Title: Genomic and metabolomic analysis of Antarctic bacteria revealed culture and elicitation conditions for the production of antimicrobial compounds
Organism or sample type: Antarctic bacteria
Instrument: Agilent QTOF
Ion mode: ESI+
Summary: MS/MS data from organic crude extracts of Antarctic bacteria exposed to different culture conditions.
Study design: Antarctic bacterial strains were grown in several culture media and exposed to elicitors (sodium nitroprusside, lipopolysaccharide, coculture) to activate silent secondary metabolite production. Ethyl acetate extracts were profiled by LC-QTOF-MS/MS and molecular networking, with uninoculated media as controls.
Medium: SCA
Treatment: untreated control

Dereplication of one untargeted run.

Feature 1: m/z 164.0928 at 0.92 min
Main peaks (above 15% of base peak): 120.0441,164.0928 [precursor]
Other peaks (below 15%): 51.9390,58.0653,68.0499,69.0427,71.0603 [C3H7N2+],93.0415,94.0411 [C4H4N3+],96.0569 [C4H6N3+],103.0580,108.0414,110.0689,119.0365,121.0505 [C5H5N4+],122.0576,123.0629,133.0566,134.0610,147.0657,148.0635,162.0753
ID: Tentative: 6-dimethylaminopurine (C7H9N5, [M+H]+), CN(C)c1ncnc2[nH]cnc12, or a close isomer.

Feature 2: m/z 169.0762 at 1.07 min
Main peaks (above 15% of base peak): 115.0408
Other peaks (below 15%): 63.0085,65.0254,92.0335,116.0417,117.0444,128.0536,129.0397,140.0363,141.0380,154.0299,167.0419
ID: Likely formula C11H8N2 ([M+H]+, ion C11H9N2+).
Structure candidates for C11H8N2 [M+H]+, most likely first: Norharman, c1ccc2c(c1)[nH]c1cnccc12: 37%; 5-Carboline, c1ccc2c(c1)[nH]c1ccncc12: 5%; Carboline, c1ccc2c(c1)[nH]c1ncccc12: 4%; N#CC1C2=CC=NC2=CC2=CCC21: 3%; other: 51%

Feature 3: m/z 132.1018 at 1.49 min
Main peaks (above 15% of base peak): 58.0644 [C3H8N+],59.0726,60.0787,73.0269 [C3H5O2+],77.0373,91.0531,105.0667,107.0487,117.0685,132.1012 [precursor]
Other peaks (below 15%): 55.0546 [C4H7+],56.0490 [C3H6N+],65.0392 [C5H5+],71.0730,79.0563,90.9016,103.0540,106.0607,107.0723,115.0535,116.0606,120.0912
ID: Ion formula C6H14NO2+; adduct and structure open.
Structure candidates, most likely first: (2-hydroxy-3-oxopropyl)-trimethylazanium, C[N+](C)(C)CC(O)C=O as [M]+: 18%; Beta-alanine betaine, C[N+](C)(C)CCC(=O)[O-] as [M+H]+: 14%; other: 68%

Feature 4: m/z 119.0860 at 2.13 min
Main peaks (above 15% of base peak): 60.0766,65.0393 [C5H5+],77.0376 [C6H5+],91.0546 [C7H7+],103.0550 [C8H7+],104.0578,115.0520,117.0699,119.0858 [precursor]
Other peaks (below 15%): 55.0514,67.0281,78.0436,92.0554,93.0634,94.0400,102.0449,105.0679 [C8H9+]
ID: Ion formula C9H11+; adduct and structure open.

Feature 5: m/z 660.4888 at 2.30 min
Main peaks (above 15% of base peak): 57.0701 [C4H9+],71.0851 [C5H11+],85.1028,89.0593 [C4H9O2+],133.0846 [C6H13O3+],177.1118 [C8H17O4+],229.2141 [C14H29O2+],273.2396 [C16H33O3+],643.4636 [C32H67O12+],644.4677,660.4882 [precursor]
Other peaks (below 15%): 87.0426 [C4H7O2+],117.0934,134.0882,141.1636 [C10H21+],185.1891 [C12H25O+],221.1366 [C10H21O5+],265.1579 [C19H21O+],274.2376 [C15H32NO3+],309.1906 [C14H29O7+],503.3078 [C22H47O12+],645.4542
ID: Likely formula C32H66O12 ([M+NH4]+, ion C32H70NO12+).
Structure candidates for C32H66O12 [M+NH4]+, most likely first: CCCCCCCCCCOCCOCCOCCOCCOCCOCCOCCOCCOCCOCCOCCO: 44%; other: 56%

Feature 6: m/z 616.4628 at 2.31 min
Main peaks (above 15% of base peak): 57.0700 [C4H9+],71.0863 [C5H11+],85.1010 [C6H13+],89.0601 [C4H9O2+]
Other peaks (below 15%): 55.0521,73.0639 [C4H9O+],86.1053,87.0416,90.0623,107.0690 [C4H11O3+],133.0875,141.1635,188.1125
ID: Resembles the [M+NH4]+ spectrum of Polidocanol (CCCCCCCCCCCCOCCOCCOCCOCCOCCOCCOCCOCCOCCO, m/z 600.4681); the precursor differs by +O. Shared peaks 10, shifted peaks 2. Formula C30H62O11, [M+NH4]+. The formula is firmer than the structure.

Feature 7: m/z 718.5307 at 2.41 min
Main peaks (above 15% of base peak): 85.1006 [C6H13+],89.0608 [C4H9O2+],133.0854 [C6H13O3+],177.1106 [C8H17O4+],243.2308 [C15H31O2+],701.5063 [C35H73O13+],718.5321 [precursor]
Other peaks (below 15%): 57.0715,90.0657,99.1162 [C7H15+],117.0879,131.0694 [C6H11O3+],155.1803 [C11H23+],161.1192,221.1354 [C10H21O5+],265.1651 [C12H25O6+],287.2610,309.1875 [C14H29O7+],441.2593,454.2037,702.5013 [C34H72NO13+],703.4951
ID: Likely formula C35H72O13 ([M+NH4]+, ion C35H76NO13+).
Structure candidates for C35H72O13 [M+NH4]+, most likely first: CCCCCCCCCCCOCCOCCOCCOCCOCCOCCOCCOCCOCCOCCOCCOCCO: 43%; other: 57%

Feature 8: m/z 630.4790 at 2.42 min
Main peaks (above 15% of base peak): 71.0859 [C5H11+],89.0607 [C4H9O2+],133.0859 [C6H13O3+],243.2273,613.4479 [C31H65O11+],614.4524,630.4803 [precursor]
Other peaks (below 15%): 57.0701 [C4H9+],73.0640 [C4H9O+],85.1029,87.0441 [C4H7O2+],90.0651,91.0772,99.1150 [C7H15+],177.1125 [C8H17O4+],200.2052,221.1373 [C10H21O5+],265.1649 [C12H25O6+],287.2564 [C17H35O3+],459.2723,460.2775 [C19H42NO11+],569.4197 [C29H61O10+]
ID: Likely formula C31H64O11 ([M+NH4]+, ion C31H68NO11+).
Structure candidates for C31H64O11 [M+NH4]+, most likely first: CCCCCCCCCCCOCCOCCOCCOCCOCCOCCOCCOCCOCCOCCO: 48%; other: 52%

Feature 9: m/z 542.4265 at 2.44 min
Main peaks (above 15% of base peak): 525.4010 [C27H57O9+],542.4286 [precursor]
Other peaks (below 15%): 71.0855,72.0859,85.0995,89.0586 [C4H9O2+],99.1114,117.0911 [C6H13O2+],133.0853 [C6H13O3+],134.0862,177.1114 [C8H17O4+],178.1088,221.1401,222.1437,243.2364,246.8516,265.1656,287.2573 [C17H35O3+],371.2299 [C16H35O9+],525.5057,526.4034,527.3963
ID: Likely formula C27H56O9 ([M+NH4]+, ion C27H60NO9+). Class: Organooxygen compounds.
Structure candidates for C27H56O9 [M+NH4]+, most likely first: CCCCCCCCCCCOCCOCCOCCOCCOCCOCCOCCOCCO: 47%; other: 53%

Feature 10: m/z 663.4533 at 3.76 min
Main peaks (above 15% of base peak): 495.2641 [C30H40O4P+],551.3284 [C34H48O4P+],607.3931 [C38H56O4P+],608.3948,663.4562 [precursor]
Other peaks (below 15%): 327.0719,383.1499,439.2009 [C26H32O4P+],496.2646,497.2574,552.3283,553.3469,609.3948
ID: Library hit: Tris(2,4-di-tert-butylphenyl)phosphate; C42H63O4P; [M+H]+; CC(C)(C)c1ccc(OP(=O)(Oc2ccc(C(C)(C)C)cc2C(C)(C)C)Oc2ccc(C(C)(C)C)cc2C(C)(C)C)c(C(C)(C)C)c1.

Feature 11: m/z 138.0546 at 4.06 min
Main peaks (above 15% of base peak): 55.9344,72.9352,78.0337 [C5H4N+],81.0547,81.9378,92.0485 [C6H6N+],94.0654 [C6H8N+],96.0764,138.0560 [precursor]
Other peaks (below 15%): 51.0234 [C4H3+],52.9994,53.0373 [C4H5+],53.0524,57.9354,65.0397 [C5H5+],67.0551 [C5H7+],79.0453,82.0633 [C5H8N+],83.0591,85.9317,93.0558,95.0601
ID: Ion formula C7H8NO2+; adduct and structure open.
